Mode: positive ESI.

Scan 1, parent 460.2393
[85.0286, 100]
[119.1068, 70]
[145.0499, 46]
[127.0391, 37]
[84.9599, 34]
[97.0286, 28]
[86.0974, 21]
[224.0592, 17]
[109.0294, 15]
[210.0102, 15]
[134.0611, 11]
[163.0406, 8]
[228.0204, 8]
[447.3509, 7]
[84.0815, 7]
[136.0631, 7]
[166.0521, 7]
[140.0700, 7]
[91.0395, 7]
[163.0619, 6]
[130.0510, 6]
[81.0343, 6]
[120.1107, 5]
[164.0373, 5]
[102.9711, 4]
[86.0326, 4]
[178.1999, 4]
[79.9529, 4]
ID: Ion formula C18H38NO12+; adduct and structure open. It comes off at 1.8 min.

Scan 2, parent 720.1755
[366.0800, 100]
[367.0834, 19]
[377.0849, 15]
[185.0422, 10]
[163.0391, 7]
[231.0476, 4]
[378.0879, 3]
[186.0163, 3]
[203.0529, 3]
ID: Fragment formulas: 185.0422 C12H9S+, 163.0391 C9H7O3+. Level 4: C24H37N3O20S | [M+H]+. It comes off at 1.7 min.

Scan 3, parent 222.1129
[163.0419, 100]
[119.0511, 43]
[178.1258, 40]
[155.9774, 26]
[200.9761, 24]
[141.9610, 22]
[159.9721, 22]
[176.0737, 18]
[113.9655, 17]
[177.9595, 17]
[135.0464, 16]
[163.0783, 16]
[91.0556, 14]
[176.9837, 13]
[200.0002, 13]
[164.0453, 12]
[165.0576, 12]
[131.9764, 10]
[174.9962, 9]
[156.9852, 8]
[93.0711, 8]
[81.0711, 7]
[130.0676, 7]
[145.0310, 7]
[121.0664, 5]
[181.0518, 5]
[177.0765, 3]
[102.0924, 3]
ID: No confident match or formula. It comes off at 1.6 min.

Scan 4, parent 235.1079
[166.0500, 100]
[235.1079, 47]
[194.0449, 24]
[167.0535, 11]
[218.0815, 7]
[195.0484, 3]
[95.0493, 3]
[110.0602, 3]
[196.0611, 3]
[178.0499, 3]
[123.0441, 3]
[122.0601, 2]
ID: Likely formula C12H14N2O3 ([M+H]+, ion C12H15N2O3+). It comes off at 2.0 min.

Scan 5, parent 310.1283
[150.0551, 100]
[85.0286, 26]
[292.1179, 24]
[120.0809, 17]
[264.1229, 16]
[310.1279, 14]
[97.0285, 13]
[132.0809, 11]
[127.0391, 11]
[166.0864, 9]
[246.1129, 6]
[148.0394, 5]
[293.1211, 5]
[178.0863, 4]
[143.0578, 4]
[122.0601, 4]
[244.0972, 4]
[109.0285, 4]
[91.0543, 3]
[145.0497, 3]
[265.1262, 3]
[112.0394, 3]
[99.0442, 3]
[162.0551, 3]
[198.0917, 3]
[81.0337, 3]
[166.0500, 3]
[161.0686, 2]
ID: Best ion formula, uncertain: C15H20NO6+. It comes off at 0.5 min.

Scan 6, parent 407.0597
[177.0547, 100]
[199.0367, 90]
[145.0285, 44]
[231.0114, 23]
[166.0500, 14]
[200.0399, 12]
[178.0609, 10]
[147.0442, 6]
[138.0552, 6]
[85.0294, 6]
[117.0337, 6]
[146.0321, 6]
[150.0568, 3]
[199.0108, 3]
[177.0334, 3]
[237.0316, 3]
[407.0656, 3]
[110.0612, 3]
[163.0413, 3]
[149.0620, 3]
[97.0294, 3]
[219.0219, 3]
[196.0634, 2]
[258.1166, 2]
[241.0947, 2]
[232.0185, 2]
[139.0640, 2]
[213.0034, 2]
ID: Assigned ions: 231.0114 C6H8NaO8+, 199.0367 C10H8NaO3+, 177.0547 C10H9O3+, 145.0285 C9H5O2+. Likely formula C16H16O11 ([M+Na]+, ion C16H16NaO11+). It comes off at 2.1 min.
Possible structures for C16H16O11 [M+Na]+ (probability): 2-Feruloylhydroxycitric acid, COc1cc(C=CC(=O)OC(C(=O)O)C(O)(CC(=O)O)C(=O)O)ccc1O 0.45; other 0.55

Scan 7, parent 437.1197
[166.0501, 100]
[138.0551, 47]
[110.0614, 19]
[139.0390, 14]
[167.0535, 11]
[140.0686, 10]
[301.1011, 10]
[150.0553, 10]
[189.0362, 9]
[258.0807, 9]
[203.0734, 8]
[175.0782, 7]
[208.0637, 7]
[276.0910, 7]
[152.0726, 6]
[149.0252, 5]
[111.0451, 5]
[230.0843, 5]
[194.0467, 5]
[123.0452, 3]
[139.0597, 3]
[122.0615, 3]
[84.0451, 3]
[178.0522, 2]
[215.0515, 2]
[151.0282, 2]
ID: No confident match or formula. It comes off at 1.4 min.

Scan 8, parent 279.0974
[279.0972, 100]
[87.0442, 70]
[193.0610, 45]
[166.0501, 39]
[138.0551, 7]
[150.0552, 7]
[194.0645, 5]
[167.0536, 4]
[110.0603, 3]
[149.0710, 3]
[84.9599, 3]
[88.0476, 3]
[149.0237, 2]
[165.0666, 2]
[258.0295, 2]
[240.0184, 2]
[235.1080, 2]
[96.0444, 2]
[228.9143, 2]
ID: Best ion formula, uncertain: C13H15N2O5+. This ion alone may not settle the call. It comes off at 1.5 min.

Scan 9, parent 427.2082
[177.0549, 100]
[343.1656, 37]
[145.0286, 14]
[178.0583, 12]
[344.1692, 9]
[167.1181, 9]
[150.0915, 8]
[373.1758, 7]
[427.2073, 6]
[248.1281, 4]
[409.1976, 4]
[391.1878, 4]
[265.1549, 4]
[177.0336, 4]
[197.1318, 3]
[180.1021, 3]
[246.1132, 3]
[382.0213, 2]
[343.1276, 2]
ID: Assigned ions: 343.1656 C19H23N2O4+, 177.0549 C10H9O3+. Likely formula C20H30N2O8 ([M+H]+, ion C20H31N2O8+). It comes off at 1.6 min.
Possible structures for C20H30N2O8 [M+H]+ (probability): COc1cc(C=CC(=O)NCCCCNCC(=O)C(O)C(O)C(O)CO)ccc1O (in silico) 0.21; other 0.79

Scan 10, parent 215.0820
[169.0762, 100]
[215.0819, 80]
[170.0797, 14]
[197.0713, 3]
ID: Likely formula C12H10N2O2 ([M+H]+, ion C12H11N2O2+). It comes off at 1.7 min.
Possible structures for C12H10N2O2 [M+H]+ (probability): 4,9-dihydro-3H-pyrido[3,4-b]indole-3-carboxylic acid, O=C(O)C1Cc2c([nH]c3ccccc23)C=N1 0.32; other 0.68

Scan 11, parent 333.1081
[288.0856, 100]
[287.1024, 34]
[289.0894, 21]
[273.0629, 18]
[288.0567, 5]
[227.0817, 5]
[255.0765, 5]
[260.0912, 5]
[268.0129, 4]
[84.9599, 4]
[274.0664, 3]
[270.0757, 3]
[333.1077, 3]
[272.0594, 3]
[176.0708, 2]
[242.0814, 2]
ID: Assigned ions: 288.0856 C15H14NO5+, 287.1024 C15H15N2O4+. Likely formula C16H16N2O6 ([M+H]+, ion C16H17N2O6+). It comes off at 2.2 min.

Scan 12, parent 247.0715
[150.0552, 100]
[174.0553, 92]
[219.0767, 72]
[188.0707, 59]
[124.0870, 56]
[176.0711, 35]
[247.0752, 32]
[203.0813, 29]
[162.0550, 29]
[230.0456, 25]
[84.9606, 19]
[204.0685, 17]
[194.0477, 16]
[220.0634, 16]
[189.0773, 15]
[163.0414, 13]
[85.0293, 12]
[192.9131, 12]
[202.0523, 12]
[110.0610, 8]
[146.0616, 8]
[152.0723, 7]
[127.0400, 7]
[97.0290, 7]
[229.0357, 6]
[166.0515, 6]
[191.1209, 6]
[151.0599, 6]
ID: Ion formula C12H11N2O4+; adduct and structure open. It comes off at 1.1 min.

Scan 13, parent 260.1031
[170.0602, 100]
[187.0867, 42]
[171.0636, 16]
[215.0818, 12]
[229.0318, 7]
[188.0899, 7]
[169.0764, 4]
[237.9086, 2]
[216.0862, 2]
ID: Likely formula C13H13N3O3 ([M+H]+, ion C13H14N3O3+). It comes off at 1.3 min.

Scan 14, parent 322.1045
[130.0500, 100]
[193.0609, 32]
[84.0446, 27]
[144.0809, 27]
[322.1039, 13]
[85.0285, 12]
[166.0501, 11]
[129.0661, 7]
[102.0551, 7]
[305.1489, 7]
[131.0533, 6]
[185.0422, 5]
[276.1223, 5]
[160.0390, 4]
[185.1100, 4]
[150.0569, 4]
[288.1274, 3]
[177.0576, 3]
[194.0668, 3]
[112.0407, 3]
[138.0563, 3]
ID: Ion formula C14H16N3O6+; adduct and structure open. It comes off at 1.3 min.

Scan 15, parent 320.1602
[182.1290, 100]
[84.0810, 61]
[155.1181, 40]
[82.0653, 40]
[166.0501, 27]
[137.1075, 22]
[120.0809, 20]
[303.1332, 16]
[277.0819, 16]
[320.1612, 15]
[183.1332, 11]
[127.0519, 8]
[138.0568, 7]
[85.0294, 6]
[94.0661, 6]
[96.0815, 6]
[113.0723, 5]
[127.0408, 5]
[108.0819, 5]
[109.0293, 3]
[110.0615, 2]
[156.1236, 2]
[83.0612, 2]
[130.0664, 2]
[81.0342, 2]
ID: Fragment formulas: 182.1290 C9H16N3O+, 155.1181 C8H15N2O+, 84.0810 C5H10N+, 82.0653 C5H8N+. The ion is best explained as C16H22N3O4+. It comes off at 1.0 min.

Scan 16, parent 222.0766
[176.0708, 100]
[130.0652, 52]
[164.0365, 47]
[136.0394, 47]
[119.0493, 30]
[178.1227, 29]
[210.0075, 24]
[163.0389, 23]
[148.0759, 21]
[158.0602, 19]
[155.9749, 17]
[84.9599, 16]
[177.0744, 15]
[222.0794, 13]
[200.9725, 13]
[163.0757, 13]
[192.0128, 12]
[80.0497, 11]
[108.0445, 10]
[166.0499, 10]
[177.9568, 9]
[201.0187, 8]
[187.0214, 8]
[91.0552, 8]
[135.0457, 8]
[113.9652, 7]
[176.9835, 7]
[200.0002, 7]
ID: Likely formula C11H11NO4 ([M+H]+, ion C11H12NO4+). It comes off at 1.8 min.

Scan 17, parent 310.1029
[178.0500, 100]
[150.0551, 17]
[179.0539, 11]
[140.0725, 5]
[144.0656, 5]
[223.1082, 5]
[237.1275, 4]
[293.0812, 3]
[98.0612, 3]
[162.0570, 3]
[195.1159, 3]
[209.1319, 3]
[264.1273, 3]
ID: Ion formula C13H16N3O6+; adduct and structure open. It comes off at 1.4 min.

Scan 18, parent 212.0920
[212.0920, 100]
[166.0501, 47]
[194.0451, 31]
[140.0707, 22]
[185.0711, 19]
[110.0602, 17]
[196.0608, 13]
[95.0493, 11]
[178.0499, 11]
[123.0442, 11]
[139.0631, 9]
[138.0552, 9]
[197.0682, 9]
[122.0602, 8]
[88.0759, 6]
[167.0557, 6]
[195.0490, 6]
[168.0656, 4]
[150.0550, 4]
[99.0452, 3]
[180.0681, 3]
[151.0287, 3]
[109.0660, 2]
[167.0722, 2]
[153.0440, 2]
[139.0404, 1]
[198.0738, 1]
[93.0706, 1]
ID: Ion formula C10H14NO4+; adduct and structure open. It comes off at 1.9 min.

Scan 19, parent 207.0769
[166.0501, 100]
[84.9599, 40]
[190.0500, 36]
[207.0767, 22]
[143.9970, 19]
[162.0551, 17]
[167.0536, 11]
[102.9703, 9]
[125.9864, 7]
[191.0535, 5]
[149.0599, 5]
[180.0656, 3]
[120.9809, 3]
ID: Main product ions: 190.0500 C10H8NO3+, 166.0501 C8H8NO3+, 162.0551 C9H8NO2+. Ion formula C10H11N2O3+; adduct and structure open. It comes off at 2.2 min.

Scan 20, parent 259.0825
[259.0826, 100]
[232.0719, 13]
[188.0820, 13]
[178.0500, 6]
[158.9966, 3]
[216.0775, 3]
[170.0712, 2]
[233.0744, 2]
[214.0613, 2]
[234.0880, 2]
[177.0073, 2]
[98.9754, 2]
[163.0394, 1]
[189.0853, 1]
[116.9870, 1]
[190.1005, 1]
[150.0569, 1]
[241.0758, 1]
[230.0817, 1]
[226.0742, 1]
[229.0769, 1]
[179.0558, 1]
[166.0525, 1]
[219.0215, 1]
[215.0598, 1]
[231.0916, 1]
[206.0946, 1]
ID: Peaks explained: 232.0719 C11H10N3O3+, 188.0820 C10H10N3O+, 178.0500 C9H8NO3+. Likely formula C12H10N4O3 ([M+H]+, ion C12H11N4O3+). It comes off at 1.9 min.
Possible structures for C12H10N4O3 [M+H]+ (probability): 8-methoxy-7-methyl-1H-benzo[g]pteridine-2,4-dione, COc1cc2nc3[nH]c(=O)[nH]c(=O)c3nc2cc1C 0.09; 11-hydroxylumichrome, Cc1cc2nc3[nH]c(=O)[nH]c(=O)c3nc2cc1CO 0.07; other 0.84

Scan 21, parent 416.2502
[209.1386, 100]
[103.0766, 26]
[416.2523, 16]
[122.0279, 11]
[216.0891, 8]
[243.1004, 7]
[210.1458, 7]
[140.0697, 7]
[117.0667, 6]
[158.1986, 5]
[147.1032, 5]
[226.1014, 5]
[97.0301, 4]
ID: Not annotated. It comes off at 1.3 min.

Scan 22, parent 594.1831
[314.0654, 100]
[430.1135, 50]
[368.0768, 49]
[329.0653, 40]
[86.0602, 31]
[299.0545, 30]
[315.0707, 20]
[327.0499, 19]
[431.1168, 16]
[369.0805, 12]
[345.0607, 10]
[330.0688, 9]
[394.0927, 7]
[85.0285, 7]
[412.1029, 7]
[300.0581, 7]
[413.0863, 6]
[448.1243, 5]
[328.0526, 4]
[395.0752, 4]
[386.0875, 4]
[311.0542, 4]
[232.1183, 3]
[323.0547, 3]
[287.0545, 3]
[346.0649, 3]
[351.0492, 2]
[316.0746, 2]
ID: Likely formula C27H31NO14 ([M+H]+, ion C27H32NO14+). It comes off at 2.2 min.

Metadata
Organism or sample type: Zea mays
Acquired on: Q-Exactive
Preparation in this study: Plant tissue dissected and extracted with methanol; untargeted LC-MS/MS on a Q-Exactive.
Treatment: untreated control
Extract: methanol
Material: corn plant tissue
Study: Corn-Bacillus Interaction V
